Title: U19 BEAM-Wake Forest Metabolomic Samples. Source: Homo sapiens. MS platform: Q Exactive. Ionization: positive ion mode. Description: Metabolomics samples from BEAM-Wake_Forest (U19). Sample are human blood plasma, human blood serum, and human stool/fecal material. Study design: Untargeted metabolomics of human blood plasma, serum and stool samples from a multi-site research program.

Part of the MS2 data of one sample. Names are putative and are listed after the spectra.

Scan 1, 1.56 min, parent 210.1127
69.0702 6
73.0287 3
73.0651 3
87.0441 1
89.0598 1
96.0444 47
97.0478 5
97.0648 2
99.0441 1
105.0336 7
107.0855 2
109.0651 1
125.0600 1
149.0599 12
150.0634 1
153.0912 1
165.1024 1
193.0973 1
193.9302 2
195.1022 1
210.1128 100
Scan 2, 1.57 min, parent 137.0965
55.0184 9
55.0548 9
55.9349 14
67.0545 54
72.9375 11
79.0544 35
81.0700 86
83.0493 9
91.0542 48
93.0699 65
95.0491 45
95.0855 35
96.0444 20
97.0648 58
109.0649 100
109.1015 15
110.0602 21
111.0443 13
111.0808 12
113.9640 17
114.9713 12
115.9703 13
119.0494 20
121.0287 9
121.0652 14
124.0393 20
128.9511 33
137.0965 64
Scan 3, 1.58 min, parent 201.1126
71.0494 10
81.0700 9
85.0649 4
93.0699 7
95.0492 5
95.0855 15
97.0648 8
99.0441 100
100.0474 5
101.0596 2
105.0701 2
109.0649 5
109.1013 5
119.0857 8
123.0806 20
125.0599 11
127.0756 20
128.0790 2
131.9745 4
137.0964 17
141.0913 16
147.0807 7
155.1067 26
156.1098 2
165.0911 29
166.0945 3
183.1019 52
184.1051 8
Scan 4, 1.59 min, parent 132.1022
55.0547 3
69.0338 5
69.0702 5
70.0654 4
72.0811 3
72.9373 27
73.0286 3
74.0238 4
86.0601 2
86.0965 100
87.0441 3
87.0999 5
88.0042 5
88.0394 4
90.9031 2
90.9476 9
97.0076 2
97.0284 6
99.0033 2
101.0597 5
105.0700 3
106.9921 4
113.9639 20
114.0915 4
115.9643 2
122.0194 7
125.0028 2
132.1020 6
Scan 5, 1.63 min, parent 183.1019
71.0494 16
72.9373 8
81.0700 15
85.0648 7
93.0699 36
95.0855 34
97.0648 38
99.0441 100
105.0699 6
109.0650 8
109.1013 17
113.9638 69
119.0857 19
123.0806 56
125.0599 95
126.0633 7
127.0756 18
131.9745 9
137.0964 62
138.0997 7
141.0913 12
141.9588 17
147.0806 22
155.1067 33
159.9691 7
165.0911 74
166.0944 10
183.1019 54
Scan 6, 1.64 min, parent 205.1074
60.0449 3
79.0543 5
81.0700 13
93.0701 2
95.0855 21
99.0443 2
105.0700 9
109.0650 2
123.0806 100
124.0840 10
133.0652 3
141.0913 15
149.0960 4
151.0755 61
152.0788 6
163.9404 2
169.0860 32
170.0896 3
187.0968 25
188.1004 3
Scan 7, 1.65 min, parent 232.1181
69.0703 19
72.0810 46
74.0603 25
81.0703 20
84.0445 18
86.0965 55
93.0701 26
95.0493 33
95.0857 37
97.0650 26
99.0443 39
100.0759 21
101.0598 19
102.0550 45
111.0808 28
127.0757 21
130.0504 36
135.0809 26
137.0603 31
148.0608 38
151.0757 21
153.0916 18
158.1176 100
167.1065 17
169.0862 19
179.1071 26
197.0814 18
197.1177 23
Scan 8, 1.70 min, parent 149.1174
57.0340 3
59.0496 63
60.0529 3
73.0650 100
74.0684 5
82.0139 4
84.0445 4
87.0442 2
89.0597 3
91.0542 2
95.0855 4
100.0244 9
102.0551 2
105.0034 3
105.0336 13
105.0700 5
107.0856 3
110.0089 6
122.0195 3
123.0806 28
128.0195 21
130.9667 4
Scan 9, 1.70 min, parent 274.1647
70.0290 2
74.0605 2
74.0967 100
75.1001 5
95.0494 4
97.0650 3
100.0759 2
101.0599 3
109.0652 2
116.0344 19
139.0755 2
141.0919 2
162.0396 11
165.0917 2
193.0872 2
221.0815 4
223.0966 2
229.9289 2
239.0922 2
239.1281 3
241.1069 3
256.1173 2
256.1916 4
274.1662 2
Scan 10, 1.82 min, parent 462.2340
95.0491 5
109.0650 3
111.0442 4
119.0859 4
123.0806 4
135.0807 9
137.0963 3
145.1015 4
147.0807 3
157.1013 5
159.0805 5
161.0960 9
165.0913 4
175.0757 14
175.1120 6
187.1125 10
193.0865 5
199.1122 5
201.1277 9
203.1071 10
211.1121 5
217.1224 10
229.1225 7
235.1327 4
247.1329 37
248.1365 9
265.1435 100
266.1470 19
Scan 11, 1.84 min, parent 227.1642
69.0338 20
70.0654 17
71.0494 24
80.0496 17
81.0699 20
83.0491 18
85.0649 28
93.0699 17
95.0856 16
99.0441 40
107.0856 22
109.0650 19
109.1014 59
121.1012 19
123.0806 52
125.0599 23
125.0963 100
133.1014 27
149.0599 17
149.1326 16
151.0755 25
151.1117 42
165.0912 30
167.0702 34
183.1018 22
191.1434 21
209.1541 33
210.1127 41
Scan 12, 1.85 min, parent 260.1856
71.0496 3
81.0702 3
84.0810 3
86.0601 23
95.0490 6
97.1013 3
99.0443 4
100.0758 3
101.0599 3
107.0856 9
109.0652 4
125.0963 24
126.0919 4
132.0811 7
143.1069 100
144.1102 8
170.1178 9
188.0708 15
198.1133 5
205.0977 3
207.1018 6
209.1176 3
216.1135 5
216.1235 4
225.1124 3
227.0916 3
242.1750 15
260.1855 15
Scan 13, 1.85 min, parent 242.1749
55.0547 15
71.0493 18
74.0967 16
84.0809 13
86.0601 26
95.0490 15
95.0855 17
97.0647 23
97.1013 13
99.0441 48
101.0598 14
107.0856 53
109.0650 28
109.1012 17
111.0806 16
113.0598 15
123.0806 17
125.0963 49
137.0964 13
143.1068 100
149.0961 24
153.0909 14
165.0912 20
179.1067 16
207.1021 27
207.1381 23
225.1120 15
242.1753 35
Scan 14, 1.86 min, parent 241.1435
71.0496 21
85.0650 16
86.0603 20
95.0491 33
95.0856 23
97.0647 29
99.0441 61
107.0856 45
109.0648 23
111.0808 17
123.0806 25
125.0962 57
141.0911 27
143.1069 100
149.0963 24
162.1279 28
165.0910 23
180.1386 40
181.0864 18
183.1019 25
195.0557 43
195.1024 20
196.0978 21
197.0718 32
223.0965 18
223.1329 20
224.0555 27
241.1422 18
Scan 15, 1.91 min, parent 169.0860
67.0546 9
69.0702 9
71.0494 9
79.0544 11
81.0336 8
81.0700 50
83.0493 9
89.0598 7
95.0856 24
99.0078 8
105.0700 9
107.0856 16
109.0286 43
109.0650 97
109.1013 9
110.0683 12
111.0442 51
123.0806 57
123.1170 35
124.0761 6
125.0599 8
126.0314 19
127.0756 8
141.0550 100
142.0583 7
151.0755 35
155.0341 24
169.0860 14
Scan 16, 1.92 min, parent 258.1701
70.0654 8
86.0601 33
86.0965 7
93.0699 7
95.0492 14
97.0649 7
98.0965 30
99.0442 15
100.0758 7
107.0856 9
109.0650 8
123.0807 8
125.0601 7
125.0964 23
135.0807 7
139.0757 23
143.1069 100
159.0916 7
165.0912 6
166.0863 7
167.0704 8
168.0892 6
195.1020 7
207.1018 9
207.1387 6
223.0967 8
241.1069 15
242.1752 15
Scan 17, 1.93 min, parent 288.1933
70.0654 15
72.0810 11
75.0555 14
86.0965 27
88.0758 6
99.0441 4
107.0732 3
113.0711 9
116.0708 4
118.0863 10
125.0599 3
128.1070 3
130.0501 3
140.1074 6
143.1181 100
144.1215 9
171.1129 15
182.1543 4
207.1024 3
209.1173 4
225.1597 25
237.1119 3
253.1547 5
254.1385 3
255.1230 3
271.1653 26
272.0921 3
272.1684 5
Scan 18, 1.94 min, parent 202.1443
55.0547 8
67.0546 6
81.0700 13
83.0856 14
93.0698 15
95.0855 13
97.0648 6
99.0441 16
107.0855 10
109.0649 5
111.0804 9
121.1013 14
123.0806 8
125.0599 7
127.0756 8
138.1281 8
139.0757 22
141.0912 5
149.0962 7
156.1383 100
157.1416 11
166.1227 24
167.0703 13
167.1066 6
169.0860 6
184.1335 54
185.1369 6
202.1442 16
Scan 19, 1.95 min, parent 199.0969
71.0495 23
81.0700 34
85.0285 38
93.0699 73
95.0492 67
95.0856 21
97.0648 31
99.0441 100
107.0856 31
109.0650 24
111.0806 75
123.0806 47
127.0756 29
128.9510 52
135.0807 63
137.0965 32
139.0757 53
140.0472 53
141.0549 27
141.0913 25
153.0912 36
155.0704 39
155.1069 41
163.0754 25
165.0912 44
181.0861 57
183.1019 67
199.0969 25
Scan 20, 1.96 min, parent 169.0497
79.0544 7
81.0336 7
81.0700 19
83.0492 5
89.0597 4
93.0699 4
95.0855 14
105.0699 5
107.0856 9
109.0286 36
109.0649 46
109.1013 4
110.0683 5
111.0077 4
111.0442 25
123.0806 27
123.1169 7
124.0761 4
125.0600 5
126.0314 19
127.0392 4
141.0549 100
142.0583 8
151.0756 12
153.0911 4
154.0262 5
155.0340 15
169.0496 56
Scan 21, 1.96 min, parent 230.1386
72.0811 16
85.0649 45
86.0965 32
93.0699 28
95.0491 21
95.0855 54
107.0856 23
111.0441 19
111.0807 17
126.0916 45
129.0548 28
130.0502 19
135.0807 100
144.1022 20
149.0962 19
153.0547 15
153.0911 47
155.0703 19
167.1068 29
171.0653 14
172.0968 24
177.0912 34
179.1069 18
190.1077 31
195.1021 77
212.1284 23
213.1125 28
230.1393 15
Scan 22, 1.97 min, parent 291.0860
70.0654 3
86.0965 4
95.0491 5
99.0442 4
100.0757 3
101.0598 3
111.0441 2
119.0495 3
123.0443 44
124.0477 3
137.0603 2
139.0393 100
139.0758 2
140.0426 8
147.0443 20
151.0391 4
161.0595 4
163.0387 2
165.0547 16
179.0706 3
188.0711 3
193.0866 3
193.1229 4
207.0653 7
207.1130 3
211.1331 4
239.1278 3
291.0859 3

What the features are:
1 (210.1127): Ion formula C11H16NO3+; adduct and structure open.
Peak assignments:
m/z 69.0702 C5H9+ loss of C6H7NO3
m/z 73.0287 C3H5O2+ loss of C8H11NO
m/z 73.0651 C4H9O+ loss of C7H7NO2
m/z 96.0444 C5H6NO+ loss of C6H10O2
m/z 97.0648 C6H9O+ loss of C5H7NO2
m/z 105.0336 C7H5O+ loss of C4H11NO2
m/z 149.0599 C9H9O2+ loss of C2H7NO
m/z 210.1128 precursor
2 (137.0965): Ion formula C9H13O+; adduct and structure open. Possibly formed in the source.
Peak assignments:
m/z 55.0184 C3H3O+ loss of C6H10
m/z 55.0548 C4H7+ loss of C5H6O
m/z 67.0545 C5H7+ loss of C4H6O
m/z 79.0544 C6H7+ loss of C3H6O
m/z 81.0700 C6H9+ loss of C3H4O
m/z 83.0493 C5H7O+ loss of C4H6
m/z 91.0542 C7H7+ loss of C2H6O
m/z 93.0699 C7H9+ loss of C2H4O
m/z 95.0491 C6H7O+ loss of C3H6
m/z 95.0855 C7H11+ loss of C2H2O
m/z 97.0648 C6H9O+ loss of C3H4
m/z 109.0649 C7H9O+ loss of C2H4
m/z 109.1015 C8H13+ loss of CO
m/z 111.0808 C7H11O+ loss of C2H2
m/z 121.0652 C8H9O+ loss of CH4
m/z 137.0965 precursor
3 (201.1126): C10H17O4+; most likely C10H16O4 as [M+H]+. No structure assigned. Estimated probability 0.91.
Peak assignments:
m/z 71.0494 C4H7O+ loss of C6H10O3
m/z 81.0700 C6H9+ loss of C4H8O4
m/z 93.0699 C7H9+ loss of C3H8O4
m/z 95.0492 C6H7O+ loss of C4H10O3
m/z 95.0855 C7H11+ loss of C3H6O4
m/z 97.0648 C6H9O+ loss of C4H8O3
m/z 99.0441 C5H7O2+ loss of C5H10O2
m/z 109.0649 C7H9O+ loss of C3H8O3
m/z 109.1013 C8H13+ loss of C2H4O4
m/z 119.0857 C9H11+ loss of CH6O4
m/z 123.0806 C8H11O+ loss of C2H6O3
m/z 125.0599 C7H9O2+ loss of C3H8O2
m/z 127.0756 C7H11O2+ loss of C3H6O2
m/z 137.0964 C9H13O+ loss of CH2O2 + H2O
m/z 141.0913 C8H13O2+ loss of C2H4O2
m/z 147.0807 C10H11O+ loss of 3 H2O
m/z 155.1067 C9H15O2+ loss of CH2O2
m/z 165.0911 C10H13O2+ loss of 2 H2O
m/z 183.1019 C10H15O3+ loss of H2O
Candidates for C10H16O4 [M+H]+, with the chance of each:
6,9-dioxo-decanoic acid, CC(=O)CCC(=O)CCCCC(=O)O 0.31
none of these 0.69
4 (132.1022): C6H14NO2+; most likely C6H13NO2 as [M+H]+. No structure assigned. Estimated probability 0.97.
Peak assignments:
m/z 69.0338 C4H5O+ loss of C2H9NO
m/z 69.0702 C5H9+ loss of CH5NO2
m/z 74.0238 C2H4NO2+ loss of C4H10
m/z 86.0965 C5H12N+ loss of CH2O2
m/z 88.0394 C3H6NO2+ loss of C3H8
m/z 101.0597 C5H9O2+ loss of CH5N
m/z 114.0915 C6H12NO+ loss of H2O
m/z 132.1020 precursor
Candidates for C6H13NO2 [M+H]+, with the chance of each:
Leucine, CC(C)CC(N)C(=O)O 0.22
Isoleucine, CCC(C)C(N)C(=O)O 0.12
Norleucine, CCCCC(N)C(=O)O 0.05
none of these 0.61
5 (183.1019): Ion formula C10H15O3+; adduct and structure open.
Peak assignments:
m/z 71.0494 C4H7O+ loss of C6H8O2
m/z 81.0700 C6H9+ loss of C4H6O3
m/z 85.0648 C5H9O+ loss of C5H6O2
m/z 93.0699 C7H9+ loss of C3H6O3
m/z 95.0855 C7H11+ loss of C3H4O3
m/z 97.0648 C6H9O+ loss of C4H6O2
m/z 99.0441 C5H7O2+ loss of C5H8O
m/z 105.0699 C8H9+ loss of C2H6O3
m/z 109.0650 C7H9O+ loss of C3H6O2
m/z 109.1013 C8H13+ loss of C2H2O3
m/z 119.0857 C9H11+ loss of CH2O2 + H2O
m/z 123.0806 C8H11O+ loss of C2H4O2
m/z 125.0599 C7H9O2+ loss of C3H6O
m/z 127.0756 C7H11O2+ loss of C3H4O
m/z 137.0964 C9H13O+ loss of CH2O2
m/z 141.0913 C8H13O2+ loss of C2H2O
m/z 147.0806 C10H11O+ loss of 2 H2O
m/z 155.1067 C9H15O2+ loss of CO
m/z 165.0911 C10H13O2+ loss of H2O
m/z 183.1019 precursor
6 (205.1074): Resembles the [M+H]+ spectrum of Hydroxysebacic acid (O=C(O)CCCCCCC(O)CC(=O)O, m/z 219.1227); the precursor differs by -CH2. That gives C9H16O5 ([M+H]+). The formula is firmer than the structure.
Peak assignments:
m/z 79.0543 C6H7+ loss of C3H10O5
m/z 81.0700 C6H9+ loss of C3H8O5
m/z 93.0701 C7H9+ loss of C2H8O5
m/z 95.0855 C7H11+ loss of C2H6O5
m/z 99.0443 C5H7O2+ loss of C4H10O3
m/z 105.0700 C8H9+ loss of CH8O5
m/z 109.0650 C7H9O+ loss of C2H8O4
m/z 123.0806 C8H11O+ loss of CH6O4
m/z 133.0652 C9H9O+ loss of H8O4
m/z 141.0913 C8H13O2+ loss of CH2O2 + H2O
m/z 151.0755 C9H11O2+ loss of 3 H2O
m/z 169.0860 C9H13O3+ loss of 2 H2O
m/z 187.0968 C9H15O4+ loss of H2O
7 (232.1181): Tentative composition C10H18NO5+.
Peak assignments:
m/z 69.0703 C5H9+ loss of C5H9NO5
m/z 72.0810 C4H10N+ loss of C6H8O5
m/z 74.0603 C3H8NO+ loss of C7H10O4
m/z 81.0703 C6H9+ loss of C4H9NO5
m/z 84.0445 C4H6NO+ loss of C6H12O4
m/z 86.0965 C5H12N+ loss of C5H6O5
m/z 93.0701 C7H9+ loss of C3H9NO5
m/z 95.0493 C6H7O+ loss of C4H11NO4
m/z 95.0857 C7H11+ loss of C3H7NO5
m/z 97.0650 C6H9O+ loss of C4H9NO4
m/z 99.0443 C5H7O2+ loss of C5H11NO3
m/z 100.0759 C5H10NO+ loss of C5H8O4
m/z 101.0598 C5H9O2+ loss of C5H9NO3
m/z 102.0550 C4H8NO2+ loss of C6H10O3
m/z 111.0808 C7H11O+ loss of C3H7NO4
m/z 127.0757 C7H11O2+ loss of C3H7NO3
m/z 130.0504 C5H8NO3+ loss of C5H10O2
m/z 135.0809 C9H11O+ loss of CH7NO4
m/z 137.0603 C8H9O2+ loss of C2H9NO3
m/z 148.0608 C5H10NO4+ loss of C5H8O
m/z 151.0757 C9H11O2+ loss of CH7NO3
m/z 153.0916 C9H13O2+ loss of CH5NO3
m/z 158.1176 C8H16NO2+ loss of C2H2O3
m/z 169.0862 C9H13O3+ loss of CH5NO2
m/z 197.0814 C10H13O4+ loss of H2O + NH3
8 (149.1174): C7H17O3+; most likely C7H16O3 as [M+H]+. No structure assigned. Class: Organooxygen compounds. Estimated probability 0.98.
Peak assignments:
m/z 59.0496 C3H7O+ loss of C4H10O2
m/z 73.0650 C4H9O+ loss of C3H8O2
9 (274.1647): Ion formula C13H24NO5+; adduct and structure open. Class: Carboxylic acids and derivatives. Estimated probability 0.94.
Peak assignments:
m/z 74.0967 C4H12N+
m/z 116.0344 C4H6NO3+ loss of C9H18O2
m/z 162.0396 C5H8NO5+ loss of C8H16
m/z 274.1662 precursor
10 (462.2340): C21H36NO10+; most likely C21H32O10 as [M+NH4]+. No structure assigned. Class: Prenol lipids. Estimated probability 0.99.
Peak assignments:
m/z 95.0491 C6H7O+
m/z 119.0859 C9H11+
m/z 135.0807 C9H11O+
m/z 145.1015 C11H13+
m/z 157.1013 C12H13+
m/z 159.0805 C11H11O+
m/z 161.0960 C11H13O+
m/z 175.0757 C11H11O2+
m/z 175.1120 C12H15O+
m/z 187.1125 C13H15O+
m/z 193.0865 C11H13O3+
m/z 199.1122 C14H15O+
m/z 201.1277 C14H17O+
m/z 203.1071 C13H15O2+
m/z 211.1121 C15H15O+
m/z 217.1224 C14H17O2+
m/z 229.1225 C15H17O2+
m/z 235.1327 C14H19O3+
m/z 247.1329 C15H19O3+
m/z 265.1435 C15H21O4+ loss of C6H15NO6
Candidates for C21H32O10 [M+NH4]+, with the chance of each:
dihydrophaseic acid 4-O-glucoside, CC(C=CC1(O)C2(C)COC1(C)CC(OC1OC(CO)C(O)C(O)C1O)C2)=CC(=O)O 0.28
CC1C2(OC3OC(CO)C(O)C(O)C3O)CC34CC(=O)OC3(CC(O)C4C)C1(C)CO2 0.05
none of these 0.67
11 (227.1642): Formula only (level 4): ion C13H23O3+; adduct uncertain.
Peak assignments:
m/z 69.0338 C4H5O+ loss of C9H18O2
m/z 71.0494 C4H7O+ loss of C9H16O2
m/z 81.0699 C6H9+ loss of C7H14O3
m/z 83.0491 C5H7O+ loss of C8H16O2
m/z 85.0649 C5H9O+ loss of C8H14O2
m/z 93.0699 C7H9+ loss of C6H14O3
m/z 95.0856 C7H11+ loss of C6H12O3
m/z 99.0441 C5H7O2+ loss of C8H16O
m/z 107.0856 C8H11+ loss of C5H12O3
m/z 109.0650 C7H9O+ loss of C6H14O2
m/z 109.1014 C8H13+ loss of C5H10O3
m/z 121.1012 C9H13+ loss of C4H10O3
m/z 123.0806 C8H11O+ loss of C5H12O2
m/z 125.0599 C7H9O2+ loss of C6H14O
m/z 125.0963 C8H13O+ loss of C5H10O2
m/z 133.1014 C10H13+ loss of C3H10O3
m/z 149.1326 C11H17+ loss of C2H6O3
m/z 151.1117 C10H15O+ loss of C3H8O2
m/z 165.0912 C10H13O2+ loss of C3H10O
m/z 183.1018 C10H15O3+ loss of C3H8
m/z 191.1434 C13H19O+ loss of 2 H2O
m/z 209.1541 C13H21O2+ loss of H2O
12 (260.1856): Ion formula C13H26NO4+; adduct and structure open.
Peak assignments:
m/z 86.0601 C4H8NO+ loss of C9H18O3
m/z 95.0490 C6H7O+ loss of C7H19NO3
m/z 99.0443 C5H7O2+ loss of C8H19NO2
m/z 107.0856 C8H11+ loss of C5H15NO4
m/z 125.0963 C8H13O+ loss of C5H13NO3
m/z 126.0919 C7H12NO+ loss of C6H14O3
m/z 132.0811 C9H10N+ loss of C4H16O4
m/z 143.1069 C8H15O2+ loss of C5H11NO2
m/z 170.1178 C9H16NO2+ loss of C4H10O2
m/z 198.1133 C10H16NO3+ loss of C3H10O
m/z 216.1235 C10H18NO4+ loss of C3H8
m/z 242.1750 C13H24NO3+ loss of H2O
m/z 260.1855 precursor
13 (242.1749): Ion formula C13H24NO3+; adduct and structure open. Estimated probability 0.98.
Peak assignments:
m/z 55.0547 C4H7+ loss of C9H17NO3
m/z 71.0493 C4H7O+ loss of C9H17NO2
m/z 95.0490 C6H7O+ loss of C7H17NO2
m/z 95.0855 C7H11+ loss of C6H13NO3
m/z 97.0647 C6H9O+ loss of C7H15NO2
m/z 97.1013 C7H13+ loss of C6H11NO3
m/z 99.0441 C5H7O2+ loss of C8H17NO
m/z 101.0598 C5H9O2+ loss of C8H15NO
m/z 107.0856 C8H11+ loss of C5H13NO3
m/z 109.0650 C7H9O+ loss of C6H15NO2
m/z 109.1012 C8H13+ loss of C5H11NO3
m/z 111.0806 C7H11O+ loss of C6H13NO2
m/z 113.0598 C6H9O2+ loss of C7H15NO
m/z 123.0806 C8H11O+ loss of C5H13NO2
m/z 125.0963 C8H13O+ loss of C5H11NO2
m/z 137.0964 C9H13O+ loss of C4H11NO2
m/z 143.1068 C8H15O2+ loss of C5H9NO
m/z 149.0961 C10H13O+ loss of C3H11NO2
m/z 153.0909 C9H13O2+ loss of C4H11NO
m/z 165.0912 C10H13O2+ loss of C3H11NO
m/z 179.1067 C11H15O2+ loss of C2H9NO
m/z 207.1381 C13H19O2+ loss of H2O + NH3
m/z 242.1753 precursor
14 (241.1435): C13H21O4+; most likely C13H20O4 as [M+H]+. No structure assigned. Estimated probability 0.91.
Peak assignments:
m/z 71.0496 C4H7O+ loss of C9H14O3
m/z 85.0650 C5H9O+ loss of C8H12O3
m/z 95.0491 C6H7O+ loss of C7H14O3
m/z 95.0856 C7H11+ loss of C6H10O4
m/z 97.0647 C6H9O+ loss of C7H12O3
m/z 99.0441 C5H7O2+ loss of C8H14O2
m/z 107.0856 C8H11+ loss of C5H10O4
m/z 109.0648 C7H9O+ loss of C6H12O3
m/z 111.0808 C7H11O+ loss of C6H10O3
m/z 123.0806 C8H11O+ loss of C5H10O3
m/z 125.0962 C8H13O+ loss of C5H8O3
m/z 141.0911 C8H13O2+ loss of C5H8O2
m/z 143.1069 C8H15O2+ loss of C5H6O2
m/z 149.0963 C10H13O+ loss of C3H8O3
m/z 165.0910 C10H13O2+ loss of C3H8O2
m/z 181.0864 C10H13O3+ loss of C3H8O
m/z 183.1019 C10H15O3+ loss of C3H6O
m/z 195.1024 C11H15O3+ loss of C2H6O
m/z 223.1329 C13H19O3+ loss of H2O
m/z 241.1422 precursor
15 (169.0860): Ion formula C9H13O3+; adduct and structure open.
Peak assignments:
m/z 67.0546 C5H7+ loss of C4H6O3
m/z 69.0702 C5H9+ loss of C4H4O3
m/z 71.0494 C4H7O+ loss of C5H6O2
m/z 79.0544 C6H7+ loss of C3H6O3
m/z 81.0336 C5H5O+ loss of C4H8O2
m/z 81.0700 C6H9+ loss of C3H4O3
m/z 83.0493 C5H7O+ loss of C4H6O2
m/z 89.0598 C4H9O2+ loss of C5H4O
m/z 95.0856 C7H11+ loss of C2H2O3
m/z 99.0078 C4H3O3+ loss of C5H10
m/z 105.0700 C8H9+ loss of CH2O2 + H2O
m/z 107.0856 C8H11+ loss of CH2O3
m/z 109.0286 C6H5O2+ loss of C3H8O
m/z 109.0650 C7H9O+ loss of C2H4O2
m/z 111.0442 C6H7O2+ loss of C3H6O
m/z 123.0806 C8H11O+ loss of CH2O2
m/z 125.0599 C7H9O2+ loss of C2H4O
m/z 126.0314 C6H6O3+•
m/z 127.0756 C7H11O2+ loss of C2H2O
m/z 141.0550 C7H9O3+ loss of C2H4
m/z 151.0755 C9H11O2+ loss of H2O
m/z 169.0860 precursor
16 (258.1701): Ion formula C13H24NO4+; adduct and structure open.
Peak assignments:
m/z 93.0699 C7H9+ loss of C6H15NO4
m/z 95.0492 C6H7O+ loss of C7H17NO3
m/z 97.0649 C6H9O+ loss of C7H15NO3
m/z 99.0442 C5H7O2+ loss of C8H17NO2
m/z 107.0856 C8H11+ loss of C5H13NO4
m/z 109.0650 C7H9O+ loss of C6H15NO3
m/z 123.0807 C8H11O+ loss of C5H13NO3
m/z 125.0601 C7H9O2+ loss of C6H15NO2
m/z 125.0964 C8H13O+ loss of C5H11NO3
m/z 135.0807 C9H11O+ loss of C4H13NO3
m/z 139.0757 C8H11O2+ loss of C5H13NO2
m/z 143.1069 C8H15O2+ loss of C5H9NO2
m/z 165.0912 C10H13O2+ loss of C3H11NO2
m/z 195.1020 C11H15O3+ loss of C2H9NO
17 (288.1933): C13H26N3O4+; most likely C13H25N3O4 as [M+H]+. No structure assigned. Estimated probability 0.96.
Peak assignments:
m/z 70.0654 C4H8N+
m/z 72.0810 C4H10N+
m/z 75.0555 C2H7N2O+
m/z 86.0965 C5H12N+
m/z 88.0758 C4H10NO+
m/z 99.0441 C5H7O2+ loss of C8H19N3O2
m/z 113.0711 C5H9N2O+ loss of C8H17NO3
m/z 116.0708 C5H10NO2+ loss of C8H16N2O2
m/z 118.0863 C5H12NO2+ loss of C8H14N2O2
m/z 140.1074 C8H14NO+ loss of C5H12N2O3
m/z 143.1181 C7H15N2O+ loss of C6H11NO3
m/z 171.1129 C8H15N2O2+ loss of C5H11NO2
m/z 209.1173 C12H17O3+ loss of CH9N3O
m/z 225.1597 C12H21N2O2+ loss of CH5NO2
m/z 253.1547 C13H21N2O3+ loss of H2O + NH3
m/z 271.1653 C13H23N2O4+ loss of NH3
Candidates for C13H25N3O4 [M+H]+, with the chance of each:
Gly-Ile-Val, CCC(C)C(NC(=O)CN)C(=O)NC(C(=O)O)C(C)C 0.10
none of these 0.90
18 (202.1443): C10H20NO3+; most likely C10H19NO3 as [M+H]+. No structure assigned.
Peak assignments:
m/z 55.0547 C4H7+ loss of C6H13NO3
m/z 67.0546 C5H7+ loss of C5H13NO3
m/z 81.0700 C6H9+ loss of C4H11NO3
m/z 83.0856 C6H11+ loss of C4H9NO3
m/z 93.0698 C7H9+ loss of C3H11NO3
m/z 95.0855 C7H11+ loss of C3H9NO3
m/z 97.0648 C6H9O+ loss of C4H11NO2
m/z 99.0441 C5H7O2+ loss of C5H13NO
m/z 107.0855 C8H11+ loss of C2H9NO3
m/z 109.0649 C7H9O+ loss of C3H11NO2
m/z 111.0804 C7H11O+ loss of C3H9NO2
m/z 121.1013 C9H13+ loss of CH7NO3
m/z 123.0806 C8H11O+ loss of C2H9NO2
m/z 125.0599 C7H9O2+ loss of C3H11NO
m/z 127.0756 C7H11O2+ loss of C3H9NO
m/z 138.1281 C9H16N+ loss of CH2O2 + H2O
m/z 139.0757 C8H11O2+ loss of C2H9NO
m/z 141.0912 C8H13O2+ loss of C2H7NO
m/z 149.0962 C10H13O+ loss of 2 H2O + NH3
m/z 156.1383 C9H18NO+ loss of CH2O2
m/z 166.1227 C10H16NO+ loss of 2 H2O
m/z 167.1066 C10H15O2+ loss of H2O + NH3
m/z 184.1335 C10H18NO2+ loss of H2O
m/z 202.1442 precursor
19 (199.0969): Ion formula C10H15O4+; adduct and structure open.
Peak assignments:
m/z 71.0495 C4H7O+ loss of C6H8O3
m/z 81.0700 C6H9+ loss of C4H6O4
m/z 85.0285 C4H5O2+ loss of C6H10O2
m/z 93.0699 C7H9+ loss of C3H6O4
m/z 95.0492 C6H7O+ loss of C4H8O3
m/z 95.0856 C7H11+ loss of C3H4O4
m/z 97.0648 C6H9O+ loss of C4H6O3
m/z 99.0441 C5H7O2+ loss of C5H8O2
m/z 107.0856 C8H11+ loss of C2H4O4
m/z 109.0650 C7H9O+ loss of C3H6O3
m/z 111.0806 C7H11O+ loss of C3H4O3
m/z 123.0806 C8H11O+ loss of C2H4O3
m/z 127.0756 C7H11O2+ loss of C3H4O2
m/z 135.0807 C9H11O+ loss of CH2O2 + H2O
m/z 137.0965 C9H13O+ loss of CH2O3
m/z 139.0757 C8H11O2+ loss of C2H4O2
m/z 140.0472 C7H8O3+•
m/z 141.0549 C7H9O3+ loss of C3H6O
m/z 141.0913 C8H13O2+ loss of C2H2O2
m/z 153.0912 C9H13O2+ loss of CH2O2
m/z 155.0704 C8H11O3+ loss of C2H4O
m/z 155.1069 C9H15O2+ loss of CO2
m/z 163.0754 C10H11O2+ loss of 2 H2O
m/z 181.0861 C10H13O3+ loss of H2O
m/z 199.0969 precursor
20 (169.0497): C8H9O4+; most likely C8H8O4 as [M+H]+. No structure assigned. Estimated probability 0.96.
Peak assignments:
m/z 79.0544 C6H7+ loss of C2H2O4
m/z 81.0336 C5H5O+ loss of C3H4O3
m/z 81.0700 C6H9+ loss of C2O4
m/z 83.0492 C5H7O+ loss of C3H2O3
m/z 109.0286 C6H5O2+ loss of C2H4O2
m/z 111.0442 C6H7O2+ loss of C2H2O2
m/z 125.0600 C7H9O2+ loss of CO2
m/z 126.0314 C6H6O3+•
m/z 127.0392 C6H7O3+ loss of C2H2O
m/z 141.0549 C7H9O3+ loss of CO
m/z 155.0340 C7H7O4+ loss of CH2
m/z 169.0496 precursor
Candidates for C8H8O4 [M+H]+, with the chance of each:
2,6-Dimethoxyquinone, COC1=CC(=O)C=C(OC)C1=O 0.18
2,5-Dimethoxy-1,4-benzoquinone, COC1=CC(=O)C(OC)=CC1=O 0.14
4,5-dimethoxycyclohexa-3,5-diene-1,2-dione, COC1=CC(=O)C(=O)C=C1OC 0.05
3,5-dimethoxycyclohexa-3,5-diene-1,2-dione, COC1=CC(=O)C(=O)C(OC)=C1 0.04
none of these 0.59
21 (230.1386): Ion formula C11H20NO4+; adduct and structure open. Estimated probability 0.95.
Peak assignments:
m/z 72.0811 C4H10N+ loss of C7H10O4
m/z 85.0649 C5H9O+ loss of C6H11NO3
m/z 86.0965 C5H12N+ loss of C6H8O4
m/z 93.0699 C7H9+ loss of C4H11NO4
m/z 95.0491 C6H7O+ loss of C5H13NO3
m/z 95.0855 C7H11+ loss of C4H9NO4
m/z 107.0856 C8H11+ loss of C3H9NO4
m/z 111.0441 C6H7O2+ loss of C5H13NO2
m/z 111.0807 C7H11O+ loss of C4H9NO3
m/z 126.0916 C7H12NO+ loss of C4H8O3
m/z 129.0548 C6H9O3+ loss of C5H11NO
m/z 130.0502 C5H8NO3+ loss of C6H12O
m/z 135.0807 C9H11O+ loss of C2H9NO3
m/z 144.1022 C7H14NO2+ loss of C4H6O2
m/z 149.0962 C10H13O+ loss of CH7NO3
m/z 153.0547 C8H9O3+ loss of C3H11NO
m/z 153.0911 C9H13O2+ loss of C2H7NO2
m/z 155.0703 C8H11O3+ loss of C3H9NO
m/z 167.1068 C10H15O2+ loss of CH5NO2
m/z 171.0653 C8H11O4+ loss of C3H9N
m/z 172.0968 C8H14NO3+ loss of C3H6O
m/z 177.0912 C11H13O2+ loss of 2 H2O + NH3
m/z 190.1077 C8H16NO4+ loss of C3H4
m/z 195.1021 C11H15O3+ loss of H2O + NH3
m/z 212.1284 C11H18NO3+ loss of H2O
m/z 213.1125 C11H17O4+ loss of NH3
m/z 230.1393 precursor
22 (291.0860): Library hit: epicatechin; C15H14O6; [M+H]+; Oc1cc(O)c2c(c1)OC(c1ccc(O)c(O)c1)C(O)C2. Could also be 3`,4,4`,5,7-Pentahydroxyflavan (Oc1cc(O)c2c(c1)OC(c1ccc(O)c(O)c1)CC2O).
Peak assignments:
m/z 95.0491 C6H7O+ loss of C9H8O5
m/z 119.0495 C8H7O+ loss of C7H8O5
m/z 123.0443 C7H7O2+ loss of C8H8O4
m/z 139.0393 C7H7O3+ loss of C8H8O3
m/z 147.0443 C9H7O2+ loss of C6H8O4
m/z 151.0391 C8H7O3+ loss of C7H8O3
m/z 161.0595 C10H9O2+ loss of C5H6O4
m/z 163.0387 C9H7O3+ loss of C6H8O3
m/z 165.0547 C9H9O3+ loss of C6H6O3
m/z 179.0706 C10H11O3+ loss of C5H4O3
m/z 207.0653 C11H11O4+ loss of C4H4O2
m/z 291.0859 precursor
